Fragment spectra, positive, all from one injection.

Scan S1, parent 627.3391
591.3210, 155 (C33H43N4O6+ (2 H2O lost))
502.2572, 368
484.2474, 166 (C31H34NO4+ (C2H13N3O4 lost))
466.2325, 404 (C26H32N3O5+ (C7H15NO3 lost))
377.1715, 1000 (C19H25N2O6+)
359.1610, 228 (C19H23N2O5+)
343.1670, 104 (C19H23N2O4+)
309.1802, 54 (C16H25N2O4+)
301.1555, 109 (C17H21N2O3+)
299.1408, 156 (C17H19N2O3+)
180.1024, 378 (C10H14NO2+)
126.0911, 213 (C7H12NO+)
83.0859, 110 (C6H11+)
55.0550, 48 (C4H7+)
Annotation?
C33H47N4O8+; most likely C33H46N4O8 as [M+H]+. No structure assigned. Class: Tetrapyrroles and derivatives. It comes off at 4.3 min.

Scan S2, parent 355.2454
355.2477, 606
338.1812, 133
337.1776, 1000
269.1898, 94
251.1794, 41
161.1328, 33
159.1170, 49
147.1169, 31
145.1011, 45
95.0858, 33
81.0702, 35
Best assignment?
Unknown. It comes off at 4.6 min.

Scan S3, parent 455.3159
455.3211, 1000 (precursor)
437.3048, 500 (C29H41O3+ (H2O lost))
299.2003, 396
173.1333, 525 (C13H17+)
151.1120, 392 (C10H15O+)
147.1170, 509 (C11H15+)
145.1016, 491 (C11H13+)
133.1011, 476 (C10H13+)
119.0858, 415 (C9H11+)
109.1015, 545 (C8H13+)
99.0807, 457
95.0858, 494 (C7H11+)
81.0701, 753 (C6H9+)
69.0703, 409 (C5H9+)
Annotation?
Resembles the [M+H-H2O]+ spectrum of enoxolone (CC1(C(=O)O)CCC2(C)CCC3(C)C(=CC(=O)C4C5(C)CCC(O)C(C)(C)C5CCC43C)C2C1, m/z 453.3363); the precursor differs by +O -CH2. (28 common, 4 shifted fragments) Ion formula C29H43O4+. The formula is firmer than the structure. It comes off at 4.6 min.

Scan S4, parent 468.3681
433.3321, 291 (C27H45O4+ (H2O + NH3 lost))
415.3208, 514 (C27H43O3+ (2 H2O + NH3 lost))
397.3109, 1000 (C27H41O2+ (H9NO3 lost))
379.3001, 904 (C27H39O+ (H11NO4 lost))
297.2217, 356
251.1807, 260 (C19H23+)
171.1171, 317 (C13H15+)
169.1015, 264 (C13H13+)
159.1170, 282 (C12H15+)
157.1016, 199 (C12H13+)
145.1016, 399 (C11H13+)
109.1013, 465 (C8H13+)
95.0857, 382 (C7H11+)
81.0702, 362 (C6H9+)
What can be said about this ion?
C27H50NO5+; most likely C27H46O5 as [M+NH4]+. No structure assigned. It comes off at 4.7 min.

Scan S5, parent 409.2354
409.2338, 1000 (precursor)
391.2635, 48
185.1324, 47 (C14H17+)
171.1173, 88 (C13H15+)
159.1173, 114 (C12H15+)
157.1018, 36 (C12H13+)
147.1167, 36 (C11H15+)
135.1171, 41 (C10H15+)
133.1013, 47 (C10H13+)
121.1017, 57 (C9H13+)
109.1015, 42 (C8H13+)
107.0855, 53 (C8H11+)
95.0855, 101 (C7H11+)
81.0702, 108 (C6H9+)
Identity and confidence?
Composition C24H34NaO4+; not identified further. This ion alone may not settle the call. It comes off at 4.8 min.

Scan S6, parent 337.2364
319.2376, 714
205.1581, 493 (C14H21O+ (C6H12O3 lost))
161.1320, 640 (C12H17+ (C8H16O4 lost))
159.1171, 1000 (C12H15+ (C8H18O4 lost))
157.1010, 608 (C12H13+ (C8H20O4 lost))
147.1161, 539 (C11H15+ (C9H18O4 lost))
145.1013, 533 (C11H13+ (C9H20O4 lost))
131.0857, 547 (C10H11+)
121.1015, 930 (C9H13+)
119.0859, 509 (C9H11+)
109.1014, 988 (C8H13+)
95.0859, 886 (C7H11+)
93.0700, 647 (C7H9+)
81.0701, 528 (C6H9+)
What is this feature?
Composition C20H33O4+; not identified further. It comes off at 4.8 min.

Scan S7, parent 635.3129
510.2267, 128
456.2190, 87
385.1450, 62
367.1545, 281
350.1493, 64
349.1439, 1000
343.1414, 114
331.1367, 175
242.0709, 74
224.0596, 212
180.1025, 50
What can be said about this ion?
Unassigned. It comes off at 5.2 min.

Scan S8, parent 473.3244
473.3265, 1000 (precursor)
455.3171, 156 (C29H43O4+ (H2O lost))
437.3085, 85
199.1488, 96 (C15H19+)
153.0918, 103 (C9H13O2+)
149.0967, 86 (C10H13O+)
147.1175, 89 (C11H15+)
133.1019, 85 (C10H13+)
121.1016, 89 (C9H13+)
119.0859, 76 (C9H11+)
109.1015, 134 (C8H13+)
107.0860, 116 (C8H11+)
95.0854, 144 (C7H11+)
81.0704, 105 (C6H9+)
Annotation?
Composition C29H45O5+; not identified further. It comes off at 5.2 min.

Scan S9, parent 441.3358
189.1279, 466 (C13H17O+)
165.0916, 869
161.1328, 354 (C12H17+)
159.1174, 525 (C12H15+)
149.0965, 1000 (C10H13O+)
123.1170, 393 (C9H15+)
121.1014, 557 (C9H13+)
109.1013, 844 (C8H13+)
107.0856, 375 (C8H11+)
95.0857, 583 (C7H11+)
93.0702, 384 (C7H9+)
83.0857, 360 (C6H11+)
81.0701, 838 (C6H9+)
69.0703, 368 (C5H9+)
Annotation?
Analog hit: Trametenolic acid | CC(C)=CCCC(C(=O)O)C1CCC2(C)C3=C(CCC12C)C1(C)CCC(O)C(C)(C)C1CC3 | [M+H-H2O]+ | delta +1.9793 | +O -CH2. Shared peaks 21, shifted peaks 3. Ion formula C29H45O3+. Treat the relationship as a lead only. It comes off at 5.2 min.

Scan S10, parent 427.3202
427.3195, 331 (precursor)
409.3106, 481 (C28H41O2+ (H2O lost))
189.1285, 304 (C13H17O+)
173.1333, 188 (C13H17+)
159.1176, 251 (C12H15+)
149.0963, 1000 (C10H13O+)
145.1019, 219 (C11H13+)
121.1016, 219 (C9H13+)
109.1016, 357 (C8H13+)
107.0862, 293 (C8H11+)
95.0860, 324 (C7H11+)
93.0702, 204 (C7H9+)
81.0702, 327 (C6H9+)
69.0706, 258 (C5H9+)
Identity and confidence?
Level 3: related to the [M+H]+ ion of Ergosterol peroxide, CC(C)C(C)C=CC(C)C1CCC2C1(C)CCC1C23C=CC2(CC(O)CCC12C)OO3, with -H2 (-2.0157 Da). 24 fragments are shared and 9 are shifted. Likely C28H42O3, observed as [M+H]+. The formula is firmer than the structure. It comes off at 5.3 min.

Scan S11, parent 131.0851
131.0858, 1000 (precursor)
129.0701, 220
116.0628, 55 (C9H8+•)
115.0543, 107 (C9H7+ (CH4 lost))
113.9640, 21
103.0547, 18 (C8H7+ (C2H4 lost))
97.0098, 19
91.0543, 322 (C7H7+ (C3H4 lost))
88.0045, 23
87.0042, 49
72.9375, 11
Identity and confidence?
Composition C10H11+; not identified further. It comes off at 5.4 min.

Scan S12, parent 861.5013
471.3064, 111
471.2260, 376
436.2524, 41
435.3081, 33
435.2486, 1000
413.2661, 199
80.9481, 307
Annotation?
Not annotated. It comes off at 5.4 min.

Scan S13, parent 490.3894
438.3464, 120
437.3419, 1000 (C30H45O2+ (2 H2O + NH3 lost))
191.1795, 487 (C14H23+)
189.1639, 104 (C14H21+)
187.1480, 107 (C14H19+)
149.1330, 124 (C11H17+)
147.1172, 52 (C11H15+)
135.1169, 122 (C10H15+)
123.1168, 51 (C9H15+)
121.1012, 137 (C9H13+)
109.1014, 120 (C8H13+)
107.0855, 128 (C8H11+)
95.0857, 149 (C7H11+)
81.0701, 60 (C6H9+)
Which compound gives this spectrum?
C30H52NO4+; most likely C30H48O4 as [M+NH4]+. No structure assigned. It comes off at 6.2 min.

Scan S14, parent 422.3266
405.3005, 345 (C25H41O4+ (NH3 lost))
373.2750, 668 (C24H37O3+ (CH7NO lost))
369.2789, 233 (C25H37O2+ (2 H2O + NH3 lost))
355.2641, 649 (C24H35O2+ (CH9NO2 lost))
337.2551, 354
309.2575, 1000 (C23H33+ (C2H11NO4 lost))
215.1801, 115 (C16H23+)
213.1644, 204 (C16H21+)
149.1328, 244 (C11H17+)
145.1013, 361 (C11H13+)
133.1019, 161 (C10H13+)
119.0858, 121 (C9H11+)
107.0858, 186 (C8H11+)
95.0855, 215 (C7H11+)
Best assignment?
Composition C25H44NO4+; not identified further. Class: Steroids and steroid derivatives. It comes off at 6.4 min.

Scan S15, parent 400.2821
400.2831, 1000 (precursor)
257.2279, 89 (C19H29+ (C4H10NNaO3 lost))
255.1864, 72
199.0738, 77 (C11H12NaO2+)
161.1333, 83 (C12H17+)
159.1172, 68 (C12H15+)
149.1328, 90 (C11H17+)
147.1174, 79 (C11H15+)
135.1169, 99 (C10H15+)
121.1018, 135 (C9H13+)
109.1015, 99 (C8H13+)
95.0854, 214 (C7H11+)
85.0286, 525 (C4H5O2+)
81.0703, 260 (C6H9+)
What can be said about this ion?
C23H39NNaO3+; most likely C23H39NO3 as [M+Na]+. No structure assigned. Class: Benzene and substituted derivatives. This ion alone may not settle the call. It comes off at 6.6 min.

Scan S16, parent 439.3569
173.1324, 479 (C13H17+)
161.1329, 406 (C12H17+)
147.1170, 874 (C11H15+)
145.1011, 573 (C11H13+)
135.1171, 344 (C10H15+)
123.1174, 438 (C9H15+)
121.1012, 571 (C9H13+)
119.0856, 455 (C9H11+)
109.1012, 1000 (C8H13+)
107.0858, 620 (C8H11+)
95.0857, 506 (C7H11+)
81.0703, 544 (C6H9+)
69.0703, 383 (C5H9+)
57.0704, 347 (C4H9+)
What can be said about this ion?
Composition C30H47O2+; not identified further. It comes off at 6.9 min.

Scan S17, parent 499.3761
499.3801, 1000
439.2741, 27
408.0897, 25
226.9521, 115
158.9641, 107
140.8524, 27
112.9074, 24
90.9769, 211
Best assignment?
Not annotated. It comes off at 7.3 min.

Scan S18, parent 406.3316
406.3303, 75 (precursor)
388.3206, 58 (C25H42NO2+ (H2O lost))
168.1021, 578 (C9H14NO2+)
151.0755, 46 (C9H11O2+)
150.0917, 67
133.0650, 179
107.0493, 1000 (C7H7O+)
Which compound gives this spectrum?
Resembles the [M+H]+ spectrum of 3-hydroxyoctadecanoyl 3-methoxytyramine (CCCCCCCCCCCCCCCC(O)CC(=O)NCCc1ccc(O)c(OC)c1, m/z 450.3578); the precursor differs by -C2H4O. (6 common, 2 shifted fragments) That gives C25H43NO3 ([M+H]+). The scaffold is a hypothesis. It comes off at 7.3 min.

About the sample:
Organism or sample type: Rattus norvegicus
MS platform: Q Exactive
Preparation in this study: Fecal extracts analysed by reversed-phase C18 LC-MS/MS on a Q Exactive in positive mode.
Setting: normal light-dark cycle
Treatment: prebiotic diet
Material: feces
Project: ONR Primary - Rat - fecal
Tags: ONR, Stool, metabolomics, sleep, GNPS
Repository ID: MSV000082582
